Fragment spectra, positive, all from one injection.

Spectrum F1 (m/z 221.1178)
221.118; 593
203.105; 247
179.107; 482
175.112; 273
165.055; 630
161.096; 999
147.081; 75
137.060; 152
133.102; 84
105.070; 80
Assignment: C13H17O3+; most likely C13H16O3 as [M+H]+. No structure assigned. Confidence 0.80. Retention 2.7 min.
Structure candidates for C13H16O3 [M+H]+, most likely first: CC(=O)C=CC12OC1(C)C=CC(=O)C2(C)C (0.15); 7-tert-butyl-1-oxaspiro[4.5]deca-6,9-diene-2,8-dione, CC(C)(C)C1=CC2(C=CC1=O)CCC(=O)O2 (0.05); other (0.80)
Peak formulas, by exact mass: m/z 105.070 C8H9+; m/z 133.102 C10H13+ (C3H4O3 lost); m/z 137.060 C8H9O2+ (C5H8O lost); m/z 147.081 C10H11O+ (C3H6O2 lost); m/z 161.096 C11H13O+ (C2H4O2 lost); m/z 165.055 C9H9O3+ (C4H8 lost); m/z 175.112 C12H15O+ (CH2O2 lost); m/z 179.107 C11H15O2+ (C2H2O lost); m/z 221.118 C13H17O3+ (precursor)

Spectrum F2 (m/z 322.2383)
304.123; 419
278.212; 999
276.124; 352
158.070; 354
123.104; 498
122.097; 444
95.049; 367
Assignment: Ion formula C19H32NO3+; adduct and structure open. Confidence 0.90. Retention 2.8 min.
Peak formulas, by exact mass: m/z 95.049 C6H7O+; m/z 122.097 C8H12N+; m/z 278.212 C17H28NO2+ (C2H4O lost)

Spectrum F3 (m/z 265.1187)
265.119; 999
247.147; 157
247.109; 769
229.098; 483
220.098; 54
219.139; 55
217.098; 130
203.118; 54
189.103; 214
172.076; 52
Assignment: Ion formula C13H17N2O4+; adduct and structure open. Confidence 0.97. Retention 2.8 min.
Peak formulas, by exact mass: m/z 172.076 C11H10NO+ (C2H7NO3 lost); m/z 189.103 C11H13N2O+ (C2H4O3 lost); m/z 203.118 C12H15N2O+ (CH2O3 lost); m/z 217.098 C12H13N2O2+ (CH4O2 lost); m/z 220.098 C12H14NO3+ (CH3NO lost); m/z 229.098 C13H13N2O2+ (2 H2O lost); m/z 247.109 C13H15N2O3+ (H2O lost); m/z 265.119 C13H17N2O4+ (precursor)

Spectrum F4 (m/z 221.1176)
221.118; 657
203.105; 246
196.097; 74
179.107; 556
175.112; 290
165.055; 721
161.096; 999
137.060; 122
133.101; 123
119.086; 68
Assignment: Ion formula C13H17O3+; adduct and structure open. Confidence 1.00. Retention 2.9 min.
Peak formulas, by exact mass: m/z 119.086 C9H11+; m/z 133.101 C10H13+ (C3H4O3 lost); m/z 137.060 C8H9O2+ (C5H8O lost); m/z 161.096 C11H13O+ (C2H4O2 lost); m/z 165.055 C9H9O3+ (C4H8 lost); m/z 175.112 C12H15O+ (CH2O2 lost); m/z 179.107 C11H15O2+ (C2H2O lost); m/z 221.118 C13H17O3+ (precursor)

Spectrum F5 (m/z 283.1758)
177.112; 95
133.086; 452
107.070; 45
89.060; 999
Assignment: [M+H]+ of C12H26O7. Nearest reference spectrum Hexaethylene glycol, OCCOCCOCCOCCOCCOCCO; the fit is partial, so an isomer is as likely. Retention 3.0 min.
Peak formulas, by exact mass: m/z 89.060 C4H9O2+; m/z 133.086 C6H13O3+; m/z 177.112 C8H17O4+

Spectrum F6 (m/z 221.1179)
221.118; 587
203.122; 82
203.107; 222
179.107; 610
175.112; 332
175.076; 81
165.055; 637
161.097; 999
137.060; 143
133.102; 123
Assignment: Ion formula C13H17O3+; adduct and structure open. Confidence 1.00. Retention 3.0 min.
Peak formulas, by exact mass: m/z 133.102 C10H13+ (C3H4O3 lost); m/z 137.060 C8H9O2+ (C5H8O lost); m/z 161.097 C11H13O+ (C2H4O2 lost); m/z 165.055 C9H9O3+ (C4H8 lost); m/z 175.076 C11H11O2+ (C2H6O lost); m/z 175.112 C12H15O+ (CH2O2 lost); m/z 179.107 C11H15O2+ (C2H2O lost); m/z 203.107 C13H15O2+ (H2O lost); m/z 221.118 C13H17O3+ (precursor)

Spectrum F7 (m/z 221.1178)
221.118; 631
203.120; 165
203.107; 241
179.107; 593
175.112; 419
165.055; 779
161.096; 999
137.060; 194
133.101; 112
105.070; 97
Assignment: C13H17O3+; most likely C13H16O3 as [M+H]+. No structure assigned. Confidence 0.80. Retention 3.2 min.
Structure candidates for C13H16O3 [M+H]+, most likely first: CC(=O)C=CC12OC1(C)C=CC(=O)C2(C)C (0.15); 7-tert-butyl-1-oxaspiro[4.5]deca-6,9-diene-2,8-dione, CC(C)(C)C1=CC2(C=CC1=O)CCC(=O)O2 (0.05); other (0.80)
Peak formulas, by exact mass: m/z 105.070 C8H9+; m/z 133.101 C10H13+ (C3H4O3 lost); m/z 137.060 C8H9O2+ (C5H8O lost); m/z 161.096 C11H13O+ (C2H4O2 lost); m/z 165.055 C9H9O3+ (C4H8 lost); m/z 175.112 C12H15O+ (CH2O2 lost); m/z 179.107 C11H15O2+ (C2H2O lost); m/z 203.107 C13H15O2+ (H2O lost); m/z 221.118 C13H17O3+ (precursor)

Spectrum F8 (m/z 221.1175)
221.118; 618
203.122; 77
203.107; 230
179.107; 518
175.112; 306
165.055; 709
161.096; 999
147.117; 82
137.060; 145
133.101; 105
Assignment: Ion formula C13H17O3+; adduct and structure open. Confidence 1.00. Retention 3.3 min.
Peak formulas, by exact mass: m/z 133.101 C10H13+ (C3H4O3 lost); m/z 137.060 C8H9O2+ (C5H8O lost); m/z 147.117 C11H15+ (C2H2O3 lost); m/z 161.096 C11H13O+ (C2H4O2 lost); m/z 165.055 C9H9O3+ (C4H8 lost); m/z 175.112 C12H15O+ (CH2O2 lost); m/z 179.107 C11H15O2+ (C2H2O lost); m/z 203.107 C13H15O2+ (H2O lost); m/z 221.118 C13H17O3+ (precursor)

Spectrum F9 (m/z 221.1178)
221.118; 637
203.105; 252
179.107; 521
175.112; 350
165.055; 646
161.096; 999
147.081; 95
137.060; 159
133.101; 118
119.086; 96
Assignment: Ion formula C13H17O3+; adduct and structure open. Confidence 1.00. Retention 3.5 min.
Peak formulas, by exact mass: m/z 119.086 C9H11+; m/z 133.101 C10H13+ (C3H4O3 lost); m/z 137.060 C8H9O2+ (C5H8O lost); m/z 147.081 C10H11O+ (C3H6O2 lost); m/z 161.096 C11H13O+ (C2H4O2 lost); m/z 165.055 C9H9O3+ (C4H8 lost); m/z 175.112 C12H15O+ (CH2O2 lost); m/z 179.107 C11H15O2+ (C2H2O lost); m/z 221.118 C13H17O3+ (precursor)

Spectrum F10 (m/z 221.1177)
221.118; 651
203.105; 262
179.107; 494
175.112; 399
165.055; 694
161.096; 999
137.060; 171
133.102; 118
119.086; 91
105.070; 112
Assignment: Ion formula C13H17O3+; adduct and structure open. Confidence 1.00. Retention 3.7 min.
Peak formulas, by exact mass: m/z 105.070 C8H9+; m/z 119.086 C9H11+; m/z 133.102 C10H13+ (C3H4O3 lost); m/z 137.060 C8H9O2+ (C5H8O lost); m/z 161.096 C11H13O+ (C2H4O2 lost); m/z 165.055 C9H9O3+ (C4H8 lost); m/z 175.112 C12H15O+ (CH2O2 lost); m/z 179.107 C11H15O2+ (C2H2O lost); m/z 221.118 C13H17O3+ (precursor)

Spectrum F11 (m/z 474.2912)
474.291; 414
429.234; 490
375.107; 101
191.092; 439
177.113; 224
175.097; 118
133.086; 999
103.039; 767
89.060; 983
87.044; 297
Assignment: C20H44NO11+; most likely C20H40O11 as [M+NH4]+. No structure assigned. Confidence 0.95. Retention 3.9 min.
Structure candidates for C20H40O11 [M+NH4]+, most likely first: CCOC(=O)COCCOCCOCCOCCOCCOCCOCCOCCO (in silico) (0.19); other (0.81)
Peak formulas, by exact mass: m/z 87.044 C4H7O2+; m/z 89.060 C4H9O2+; m/z 103.039 C4H7O3+; m/z 133.086 C6H13O3+; m/z 175.097 C8H15O4+; m/z 177.113 C8H17O4+; m/z 191.092 C8H15O5+; m/z 429.234 C18H37O11+ (C2H7N lost); m/z 474.291 C20H44NO11+ (precursor)

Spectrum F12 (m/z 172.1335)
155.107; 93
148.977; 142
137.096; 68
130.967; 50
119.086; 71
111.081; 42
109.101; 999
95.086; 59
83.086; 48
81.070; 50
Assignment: C9H18NO2+; most likely C9H14O2 as [M+NH4]+. No structure assigned. Confidence 0.82. Retention 4.0 min.
Peak formulas, by exact mass: m/z 81.070 C6H9+ (C3H9NO2 lost); m/z 83.086 C6H11+ (C3H7NO2 lost); m/z 95.086 C7H11+ (C2H7NO2 lost); m/z 109.101 C8H13+ (CH5NO2 lost); m/z 111.081 C7H11O+ (C2H7NO lost); m/z 119.086 C9H11+ (2 H2O + NH3 lost); m/z 137.096 C9H13O+ (H2O + NH3 lost); m/z 155.107 C9H15O2+ (NH3 lost)

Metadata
Source given for the study: environmental samples
Instrument: Q Exactive
Study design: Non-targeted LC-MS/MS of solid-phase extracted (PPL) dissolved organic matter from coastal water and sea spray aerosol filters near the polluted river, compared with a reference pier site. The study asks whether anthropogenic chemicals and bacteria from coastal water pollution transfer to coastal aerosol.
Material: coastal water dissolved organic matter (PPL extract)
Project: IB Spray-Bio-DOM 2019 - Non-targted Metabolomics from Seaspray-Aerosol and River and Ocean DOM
